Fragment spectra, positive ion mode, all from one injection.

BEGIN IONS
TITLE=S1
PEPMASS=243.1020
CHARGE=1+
189.0537 999 C11H9O3+ (C4H6 lost)
243.1006 788 precursor
131.0504 185
201.0569 127
187.0389 106 C11H7O3+ (C4H8 lost)
200.0752 92
202.0607 92
219.0766 81
161.0595 71 C10H9O2+ (C5H6O lost)
187.1215 61
END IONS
The ion is C15H15O3+. Likely class: Coumarins and derivatives. RT 7.7 min.

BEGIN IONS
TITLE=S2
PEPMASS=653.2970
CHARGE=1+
607.2537 999 C35H35N4O6+ (C2H6O lost)
608.2571 348
547.2366 230 C35H33NO5+•
653.3011 125 precursor
548.2347 92
475.2156 67 C35H27N2+ (C2H14N2O7 lost)
440.1645 65
519.2291 61
575.2310 55
454.1805 54
END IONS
Ion C37H41N4O7+, likely [M+H]+ of C37H40N4O7; structure open. Likely class: Tetrapyrroles and derivatives. RT 8.7 min.

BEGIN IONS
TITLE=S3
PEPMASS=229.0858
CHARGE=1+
229.0861 999 precursor
175.0390 110 C10H7O3+ (C4H6 lost)
187.0392 47 C11H7O3+ (C3H6 lost)
213.0554 36
214.0609 30
159.0437 28 C10H7O2+ (C4H6O lost)
201.0556 18
147.0441 15 C9H7O2+ (C5H6O lost)
211.0757 12 C14H11O2+ (H2O lost)
155.0843 12 C12H11+ (C2H2O3 lost)
END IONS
Ion C14H13O3+, likely [M+H]+ of C14H12O3; structure open. Likely class: Coumarins and derivatives. RT 9.2 min.
Candidates for C14H12O3 [M+H]+, with the chance of each: 19% Seselin, CC1(C)C=Cc2c(ccc3ccc(=O)oc23)O1 | 11% Xanthyletin, CC1(C)C=Cc2cc3ccc(=O)oc3cc2O1 | 70% something else

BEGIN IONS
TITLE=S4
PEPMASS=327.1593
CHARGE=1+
327.1594 999 precursor
271.0966 220 C16H15O4+ (C4H8 lost)
239.0707 173 C15H11O3+ (C5H12O lost)
285.1129 131
297.1127 94 C18H17O4+ (C2H6 lost)
259.0959 59 C15H15O4+ (C5H8 lost)
255.0634 58
253.0856 54 C16H13O3+ (C4H10O lost)
241.0492 53 C14H9O4+ (C6H14 lost)
217.0503 49
END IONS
Ion C20H23O4+, likely [M+H]+ of C20H22O4; structure open. RT 7.8 min.
Candidates for C20H22O4 [M+H]+, with the chance of each: 29% Dentatin, C=CC(C)(C)c1c2c(c(OC)c3ccc(=O)oc13)C=CC(C)(C)O2 | 17% C=CC(C)(C)c1c(OC)c2c(c3ccc(=O)oc13)OC(C)(C)C=C2 | 54% something else

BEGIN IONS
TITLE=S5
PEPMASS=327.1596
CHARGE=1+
327.1601 999 precursor
271.0967 138 C16H15O4+ (C4H8 lost)
239.0707 136 C15H11O3+ (C5H12O lost)
285.1151 117
297.1122 114 C18H17O4+ (C2H6 lost)
241.0495 60 C14H9O4+ (C6H14 lost)
255.0646 44 C15H11O4+ (C5H12 lost)
203.0341 39 C11H7O4+ (C9H16 lost)
253.0847 36 C16H13O3+ (C4H10O lost)
272.0996 35
END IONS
Ion C20H23O4+, likely [M+H]+ of C20H22O4; structure open. RT 8.9 min.
Candidates for C20H22O4 [M+H]+, with the chance of each: 29% Dentatin, C=CC(C)(C)c1c2c(c(OC)c3ccc(=O)oc13)C=CC(C)(C)O2 | 17% C=CC(C)(C)c1c(OC)c2c(c3ccc(=O)oc13)OC(C)(C)C=C2 | 54% something else

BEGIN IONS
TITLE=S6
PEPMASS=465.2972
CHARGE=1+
339.2902 999 C21H39O3+ (C2H7O4P lost)
340.2917 257
183.0413 138 C5H12O5P+
151.0752 58 C9H11O2+
109.1001 48 C8H13+
95.0845 42 C7H11+
END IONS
Ion C23H46O7P+, likely [M+H]+ of C23H45O7P; structure open. Likely class: Glycerophospholipids. RT 9.0 min.
Candidates for C23H45O7P [M+H]+, with the chance of each: 48% CCCCCCCCC=CCCCCCCCC(=O)OCC(O)COP(=O)(O)OCC | 19% CCCCCCCCC=CCCCCCCCC(=O)OCC(O)COP(=O)(OC)OC | 33% something else

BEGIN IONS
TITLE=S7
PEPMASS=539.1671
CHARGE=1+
281.0797 999 C17H13O4+
299.0922 293 C17H15O5+
409.2940 210
282.0811 206
300.0870 124
537.3795 73
80.0534 65
101.0842 58
259.1034 58
537.2351 55
END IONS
The ion is C30H28NaO8+. RT 8.5 min.

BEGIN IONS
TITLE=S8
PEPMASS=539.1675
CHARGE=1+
281.0779 999 C15H14NaO4+
299.0907 151 C17H15O5+
282.0825 130
91.0536 69 C7H7+
300.1039 68
411.2950 67
132.0453 64
412.3129 60
283.0806 57
537.3431 57
END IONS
The ion is C30H28NaO8+. RT 9.1 min.

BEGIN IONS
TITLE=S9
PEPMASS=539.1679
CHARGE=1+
281.0787 999 C15H14NaO4+
282.0811 245
299.0915 188 C17H15O5+
272.0552 83
537.2657 71
133.0836 71
299.0599 59
163.1514 54
273.0580 50 C9H14NaO8+
259.1010 49
END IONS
The ion is C30H28NaO8+. RT 7.8 min.

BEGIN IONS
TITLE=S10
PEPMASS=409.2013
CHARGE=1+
165.0181 999 C8H5O4+
409.2025 665 precursor
353.1373 656 C21H21O5+ (C4H8 lost)
354.1403 209
183.0296 85
189.1264 72 C13H17O+
167.0309 62
193.0486 59 C10H9O4+
166.0216 59
191.0343 43 C10H7O4+
END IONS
Ion C25H29O5+, likely [M+H]+ of C25H28O5; structure open. Likely class: Flavonoids. RT 7.4 min.
Candidates for C25H28O5 [M+H]+, with the chance of each: 15% CC(C)=CCc1cc(C2COc3cc(O)c(CC=C(C)C)c(O)c3C2=O)ccc1O | 7% Euchrenone a16, CC(C)=CCc1c(O)cc(O)c2c1OC(c1ccc3c(c1)CCC(C)(C)O3)CC2=O | 7% Euchrestaflavanone A, CC(C)=CCc1cc(C2CC(=O)c3c(O)cc(O)c(CC=C(C)C)c3O2)ccc1O | 71% something else

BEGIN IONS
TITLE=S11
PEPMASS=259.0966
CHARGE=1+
259.0964 999 precursor
229.0489 317 C13H9O4+ (C2H6 lost)
205.0489 118 C11H9O4+ (C4H6 lost)
227.0708 104 C14H11O3+ (CH4O lost)
217.0473 85
189.0547 83 C11H9O3+ (C4H6O lost)
201.0552 60 C12H9O3+ (C3H6O lost)
244.0728 59 C14H12O4+•
213.0542 46 C13H9O3+ (C2H6O lost)
230.0538 41
END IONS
Ion C15H15O4+, likely [M+H]+ of C15H14O4; structure open. Likely class: Coumarins and derivatives. RT 9.3 min.
Candidates for C15H14O4 [M+H]+, with the chance of each: 24% Xanthoxyletin, COc1c2c(cc3oc(=O)ccc13)OC(C)(C)C=C2 | 7% 5-Methoxyseselin, COc1cc2c(c3oc(=O)ccc13)C=CC(C)(C)O2 | 69% something else

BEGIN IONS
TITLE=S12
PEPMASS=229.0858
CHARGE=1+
229.0860 999 precursor
175.0381 113 C10H7O3+ (C4H6 lost)
213.0540 45 C13H9O3+ (CH4 lost)
187.0390 38 C11H7O3+ (C3H6 lost)
159.0437 26 C10H7O2+ (C4H6O lost)
214.0622 25 C13H10O3+•
211.0742 19 C14H11O2+ (H2O lost)
131.0488 19 C9H7O+ (C5H6O2 lost)
147.0422 17
201.0548 15 C12H9O3+ (C2H4 lost)
END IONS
The ion is C14H13O3+. Likely class: Coumarins and derivatives. RT 7.6 min.

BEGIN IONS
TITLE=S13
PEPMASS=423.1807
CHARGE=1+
219.0640 999 C12H11O4+
405.1682 491 C25H25O5+ (H2O lost)
423.1785 278 precursor
220.0684 195
406.1740 152
359.2563 122
263.2370 94
191.0733 82
149.0228 75 C8H5O3+
97.0267 72
END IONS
The ion is C25H27O6+. RT 7.1 min.

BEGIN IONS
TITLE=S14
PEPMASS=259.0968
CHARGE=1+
259.0966 999 precursor
229.0493 194 C13H9O4+ (C2H6 lost)
227.0705 63 C14H11O3+ (CH4O lost)
217.0499 45 C12H9O4+ (C3H6 lost)
201.0543 43 C12H9O3+ (C3H6O lost)
230.0546 41
244.0724 41 C14H12O4+•
189.0559 37
213.0554 36
205.0480 34
END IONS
Ion C15H15O4+, likely [M+H]+ of C15H14O4; structure open. Likely class: Coumarins and derivatives. RT 9.2 min.
Candidates for C15H14O4 [M+H]+, with the chance of each: 24% Xanthoxyletin, COc1c2c(cc3oc(=O)ccc13)OC(C)(C)C=C2 | 7% 5-Methoxyseselin, COc1cc2c(c3oc(=O)ccc13)C=CC(C)(C)O2 | 69% something else

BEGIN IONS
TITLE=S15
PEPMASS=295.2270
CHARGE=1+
277.2156 999 C18H29O2+ (H2O lost)
151.1108 352 C10H15O+ (C8H16O2 lost)
278.2182 261
109.1009 169 C8H13+ (C10H18O3 lost)
133.1000 131 C10H13+ (C8H18O3 lost)
83.0870 115
95.0847 103 C7H11+
81.0327 101 C5H5O+
119.0858 95 C9H11+ (C9H20O3 lost)
81.0690 90 C6H9+
END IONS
The ion is C18H31O3+. Likely class: Fatty Acyls. RT 7.5 min.

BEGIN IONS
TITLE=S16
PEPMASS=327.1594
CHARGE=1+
327.1594 999 precursor
239.0694 191 C15H11O3+ (C5H12O lost)
271.0959 185 C16H15O4+ (C4H8 lost)
297.1143 140
285.1118 137 C17H17O4+ (C3H6 lost)
241.0494 82 C14H9O4+ (C6H14 lost)
255.0677 79
211.0746 65 C14H11O2+ (C6H12O2 lost)
253.0856 62 C16H13O3+ (C4H10O lost)
259.0973 60
END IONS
Ion C20H23O4+, likely [M+H]+ of C20H22O4; structure open. RT 8.9 min.
Candidates for C20H22O4 [M+H]+, with the chance of each: 29% Dentatin, C=CC(C)(C)c1c2c(c(OC)c3ccc(=O)oc13)C=CC(C)(C)O2 | 17% C=CC(C)(C)c1c(OC)c2c(c3ccc(=O)oc13)OC(C)(C)C=C2 | 54% something else

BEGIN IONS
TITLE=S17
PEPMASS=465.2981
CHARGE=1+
339.2901 999 C21H39O3+ (C2H7O4P lost)
340.2902 227
183.0410 134 C5H12O5P+
151.0759 42 C9H11O2+
127.0171 42
201.0518 39
97.1003 31
END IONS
Ion C23H46O7P+, likely [M+H]+ of C23H45O7P; structure open. Likely class: Glycerophospholipids. RT 9.0 min.
Candidates for C23H45O7P [M+H]+, with the chance of each: 48% CCCCCCCCC=CCCCCCCCC(=O)OCC(O)COP(=O)(O)OCC | 19% CCCCCCCCC=CCCCCCCCC(=O)OCC(O)COP(=O)(OC)OC | 33% something else

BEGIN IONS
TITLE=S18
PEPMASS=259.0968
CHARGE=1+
259.0975 999 precursor
229.0497 234 C13H9O4+ (C2H6 lost)
227.0702 90 C14H11O3+ (CH4O lost)
205.0502 61
189.0558 55
230.0523 47
217.0507 47
201.0534 41 C12H9O3+ (C3H6O lost)
244.0734 35 C14H12O4+•
243.0660 29
END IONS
Ion C15H15O4+, likely [M+H]+ of C15H14O4; structure open. Likely class: Coumarins and derivatives. RT 8.1 min.
Candidates for C15H14O4 [M+H]+, with the chance of each: 24% Xanthoxyletin, COc1c2c(cc3oc(=O)ccc13)OC(C)(C)C=C2 | 7% 5-Methoxyseselin, COc1cc2c(c3oc(=O)ccc13)C=CC(C)(C)O2 | 69% something else

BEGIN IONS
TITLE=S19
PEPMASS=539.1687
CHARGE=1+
281.0790 999 C15H14NaO4+
299.0898 401 C17H15O5+
282.0851 243
349.0539 101
201.0411 90
401.1280 85
313.0282 81
282.0509 79
259.0992 73
300.1012 73
END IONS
The ion is C30H28NaO8+. RT 7.9 min.

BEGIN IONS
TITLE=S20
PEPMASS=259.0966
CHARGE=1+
259.0963 999 precursor
229.0496 325 C13H9O4+ (C2H6 lost)
227.0707 118 C14H11O3+ (CH4O lost)
217.0490 75 C12H9O4+ (C3H6 lost)
205.0495 61 C11H9O4+ (C4H6 lost)
201.0545 61 C12H9O3+ (C3H6O lost)
189.0542 57 C11H9O3+ (C4H6O lost)
244.0719 49 C14H12O4+•
213.0539 45 C13H9O3+ (C2H6O lost)
243.0641 33 C14H11O4+ (CH4 lost)
END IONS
The ion is C15H15O4+. Likely class: Coumarins and derivatives. RT 7.6 min.

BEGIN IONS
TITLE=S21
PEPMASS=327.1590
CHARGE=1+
327.1599 999 precursor
271.0966 185 C16H15O4+ (C4H8 lost)
239.0689 162 C15H11O3+ (C5H12O lost)
285.1126 135 C17H17O4+ (C3H6 lost)
297.1126 118 C18H17O4+ (C2H6 lost)
255.0639 74 C15H11O4+ (C5H12 lost)
241.0493 61 C14H9O4+ (C6H14 lost)
259.0973 43
211.0751 43 C14H11O2+ (C6H12O2 lost)
213.0545 41 C13H9O3+ (C7H14O lost)
END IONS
Ion C20H23O4+, likely [M+H]+ of C20H22O4; structure open. RT 7.2 min.
Candidates for C20H22O4 [M+H]+, with the chance of each: 29% Dentatin, C=CC(C)(C)c1c2c(c(OC)c3ccc(=O)oc13)C=CC(C)(C)O2 | 17% C=CC(C)(C)c1c(OC)c2c(c3ccc(=O)oc13)OC(C)(C)C=C2 | 54% something else

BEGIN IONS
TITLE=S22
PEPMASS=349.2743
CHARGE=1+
349.2745 999 precursor
123.0799 133 C8H11O+
293.2109 133 C18H29O3+ (C4H8 lost)
179.1433 30 C12H19O+ (C10H18O2 lost)
294.2136 17
124.0835 10
123.1165 9 C9H15+
331.2621 9 C22H35O2+ (H2O lost)
95.0856 9 C7H11+
261.2216 8 C18H29O+ (C4H8O2 lost)
END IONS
The ion is C22H37O3+. RT 8.2 min.

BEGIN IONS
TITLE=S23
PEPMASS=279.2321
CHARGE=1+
279.2325 999 precursor
109.1004 492 C8H13+ (C10H18O2 lost)
95.0848 431 C7H11+ (C11H20O2 lost)
81.0697 407 C6H9+ (C12H22O2 lost)
123.1166 369 C9H15+ (C9H16O2 lost)
137.1324 178 C10H17+ (C8H14O2 lost)
83.0854 77 C6H11+ (C12H20O2 lost)
135.1164 77 C10H15+ (C8H16O2 lost)
93.0696 75 C7H9+ (C11H22O2 lost)
223.1706 72
END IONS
C18H30O2, [M+H]+: FA 18:3 or an isomer (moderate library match). Belongs to fatty acid. RT 8.8 min.

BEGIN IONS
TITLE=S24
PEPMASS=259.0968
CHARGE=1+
259.0968 999 precursor
229.0494 272 C13H9O4+ (C2H6 lost)
227.0698 92 C14H11O3+ (CH4O lost)
205.0479 58
217.0500 50 C12H9O4+ (C3H6 lost)
201.0538 45 C12H9O3+ (C3H6O lost)
189.0546 42 C11H9O3+ (C4H6O lost)
244.0733 40 C14H12O4+•
217.0852 31 C13H13O3+ (C2H2O lost)
230.0520 29
END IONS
The ion is C15H15O4+. Likely class: Coumarins and derivatives. RT 7.0 min.

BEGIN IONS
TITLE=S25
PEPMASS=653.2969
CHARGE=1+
607.2552 999 C35H35N4O6+ (C2H6O lost)
608.2596 470
547.2343 250 C33H31N4O4+ (C4H10O3 lost)
653.2963 141 precursor
609.2620 135
548.2368 68
454.1764 61 C27H24N3O4+ (C10H17NO3 lost)
501.2282 58
575.2229 52
447.2128 49 C23H31N2O7+
END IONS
Ion C37H41N4O7+, likely [M+H]+ of C37H40N4O7; structure open. Likely class: Tetrapyrroles and derivatives. RT 8.7 min.

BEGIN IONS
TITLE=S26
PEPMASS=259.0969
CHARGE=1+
259.0971 999 precursor
229.0496 287 C13H9O4+ (C2H6 lost)
227.0698 113 C14H11O3+ (CH4O lost)
205.0494 69 C11H9O4+ (C4H6 lost)
217.0495 67 C12H9O4+ (C3H6 lost)
244.0721 62 C14H12O4+•
189.0538 58 C11H9O3+ (C4H6O lost)
230.0535 47
201.0540 44 C12H9O3+ (C3H6O lost)
202.0241 40
END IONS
The ion is C15H15O4+. Likely class: Coumarins and derivatives. RT 8.7 min.

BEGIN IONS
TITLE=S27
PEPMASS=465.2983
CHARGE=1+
339.2897 999 C21H39O3+ (C2H7O4P lost)
340.2928 259
183.0421 137 C5H12O5P+
83.0853 40 C6H11+
223.0641 37
121.1001 36
151.0753 34
127.0170 34
447.2881 32
END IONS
Ion C23H46O7P+, likely [M+H]+ of C23H45O7P; structure open. Likely class: Glycerophospholipids. RT 9.0 min.
Candidates for C23H45O7P [M+H]+, with the chance of each: 48% CCCCCCCCC=CCCCCCCCC(=O)OCC(O)COP(=O)(O)OCC | 19% CCCCCCCCC=CCCCCCCCC(=O)OCC(O)COP(=O)(OC)OC | 33% something else

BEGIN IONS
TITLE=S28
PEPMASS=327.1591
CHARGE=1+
327.1605 999 precursor
271.0971 236 C16H15O4+ (C4H8 lost)
239.0707 161 C15H11O3+ (C5H12O lost)
285.1120 107 C17H17O4+ (C3H6 lost)
297.1131 82
255.0655 59 C15H11O4+ (C5H12 lost)
259.0945 46
241.0492 43 C14H9O4+ (C6H14 lost)
253.0866 43
211.0757 40 C14H11O2+ (C6H12O2 lost)
END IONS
Ion C20H23O4+, likely [M+H]+ of C20H22O4; structure open. RT 8.9 min.
Candidates for C20H22O4 [M+H]+, with the chance of each: 29% Dentatin, C=CC(C)(C)c1c2c(c(OC)c3ccc(=O)oc13)C=CC(C)(C)O2 | 17% C=CC(C)(C)c1c(OC)c2c(c3ccc(=O)oc13)OC(C)(C)C=C2 | 54% something else

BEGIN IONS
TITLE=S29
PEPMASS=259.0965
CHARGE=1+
259.0962 999 precursor
229.0494 181 C13H9O4+ (C2H6 lost)
227.0695 64 C14H11O3+ (CH4O lost)
217.0489 56 C12H9O4+ (C3H6 lost)
205.0507 51
201.0544 37 C12H9O3+ (C3H6O lost)
244.0705 30
243.0642 27 C14H11O4+ (CH4 lost)
189.0552 24 C11H9O3+ (C4H6O lost)
230.0526 21
END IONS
Ion C15H15O4+, likely [M+H]+ of C15H14O4; structure open. Likely class: Coumarins and derivatives. RT 9.3 min.
Candidates for C15H14O4 [M+H]+, with the chance of each: 24% Xanthoxyletin, COc1c2c(cc3oc(=O)ccc13)OC(C)(C)C=C2 | 7% 5-Methoxyseselin, COc1cc2c(c3oc(=O)ccc13)C=CC(C)(C)O2 | 69% something else

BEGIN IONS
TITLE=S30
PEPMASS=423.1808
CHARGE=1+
405.1704 999 C25H25O5+ (H2O lost)
219.0656 764 C12H11O4+
245.0791 264
406.1709 183
423.1839 138 precursor
273.1134 107
177.0176 81 C9H5O4+
220.0680 76
165.0177 62 C8H5O4+
231.0659 61
END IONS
Ion C25H27O6+, likely [M+H]+ of C25H26O6; structure open. Likely class: Flavonoids. RT 7.2 min.
Candidates for C25H26O6 [M+H]+, with the chance of each: 15% C=C(C)C(O)Cc1cc(C2CC(=O)c3c(O)cc4c(c3O2)C=CC(C)(C)O4)ccc1O (in silico) | 85% something else

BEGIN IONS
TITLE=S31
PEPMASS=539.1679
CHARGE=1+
281.0794 999 C17H13O4+
282.0807 170
299.0869 158
401.1234 142 C21H21O8+ (C9H7Na lost)
409.2980 103
402.1279 75
107.0841 66
410.2935 64
537.3604 62
426.1306 61
END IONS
The ion is C30H28NaO8+. RT 8.5 min.

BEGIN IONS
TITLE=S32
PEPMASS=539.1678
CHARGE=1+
281.0784 999 C15H14NaO4+
299.0902 332 C17H15O5+
282.0837 327
272.0612 131
507.4969 113
537.3327 106
300.0938 101
331.0450 92 C16H11O8+
259.1003 71
373.1725 63
END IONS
The ion is C30H28NaO8+. RT 7.8 min.

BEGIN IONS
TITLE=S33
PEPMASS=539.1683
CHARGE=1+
281.0806 999 C17H13O4+
299.0857 136
282.0839 130
537.3601 71
536.3500 66
401.1288 63
537.2447 57
259.0888 53
327.1085 49
295.1325 48 C19H19O3+
END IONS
The ion is C30H28NaO8+. RT 8.4 min.

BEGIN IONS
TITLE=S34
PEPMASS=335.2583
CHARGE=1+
335.2577 999 precursor
81.0697 119 C6H9+
95.0848 73 C7H11+
135.1187 53
109.1011 52 C8H13+
121.1004 50 C9H13+
123.1176 39
93.0692 38 C7H9+
79.0536 30 C6H7+
163.1458 26
END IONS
The ion is C21H35O3+. RT 7.5 min.
Candidates for C21H34O3 [M+H]+, with the chance of each: 14% C=C1CCC2C(CCC3C(C)(C(=O)OC)CCCC23C)C1CCO | 9% COC(=O)C1(C)CCCC2(C)C3CCC4(C)CCOC4C3CCC12 | 8% COC(=O)C1(C)CCCC2(C)C3CCC(C)(O)C(C)C=C3CCC12 | 69% something else

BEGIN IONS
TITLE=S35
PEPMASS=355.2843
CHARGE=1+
263.2373 999 C18H31O+ (C3H8O3 lost)
245.2265 550 C18H29+ (C3H10O4 lost)
337.2740 487 C21H37O3+ (H2O lost)
81.0699 196 C6H9+
355.2836 195 precursor
109.1003 172 C8H13+
264.2405 158
95.0841 125
151.1488 123 C11H19+
338.2759 111
END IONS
MG 18:2, C21H38O4, [M+H]+ (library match). (monoacylglycerol). RT 8.6 min.

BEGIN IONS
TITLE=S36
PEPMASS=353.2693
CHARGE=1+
261.2211 999 C18H29O+ (C3H8O3 lost)
353.2682 784 precursor
335.2562 336 C21H35O3+ (H2O lost)
95.0848 331 C7H11+
262.2253 260
121.1009 240 C9H13+
243.2093 218 C18H27+ (C3H10O4 lost)
81.0690 204 C6H9+
109.1007 165 C8H13+
187.1474 155 C14H19+ (C7H18O4 lost)
END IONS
Ion C21H37O4+, likely [M+H]+ of C21H36O4; structure open. Likely class: Fatty Acyls. RT 8.1 min.

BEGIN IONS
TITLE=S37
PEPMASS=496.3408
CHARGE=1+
496.3414 999 precursor
236.1495 849
184.0736 764 C5H15NO4P+
104.1074 390 C5H14NO+
237.1525 159
337.2716 151
480.3652 146
267.0958 119
185.0790 100
105.1083 95
END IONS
LPC 16:0, C24H50NO7P, [M+H]+; lysophosphatidylcholine by its class-specific fragments. RT 7.3 min.

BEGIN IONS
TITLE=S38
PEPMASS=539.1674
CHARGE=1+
281.0777 999 C15H14NaO4+
282.0788 237
299.0932 187
91.0524 149
331.0490 107
107.0872 99
259.1006 85
149.0741 79
323.1121 75 C16H19O7+
411.2835 75
END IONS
The ion is C30H28NaO8+. RT 9.0 min.

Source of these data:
Organism or sample type: Citrus sinensis
Acquired on: maXis 4G
Preparation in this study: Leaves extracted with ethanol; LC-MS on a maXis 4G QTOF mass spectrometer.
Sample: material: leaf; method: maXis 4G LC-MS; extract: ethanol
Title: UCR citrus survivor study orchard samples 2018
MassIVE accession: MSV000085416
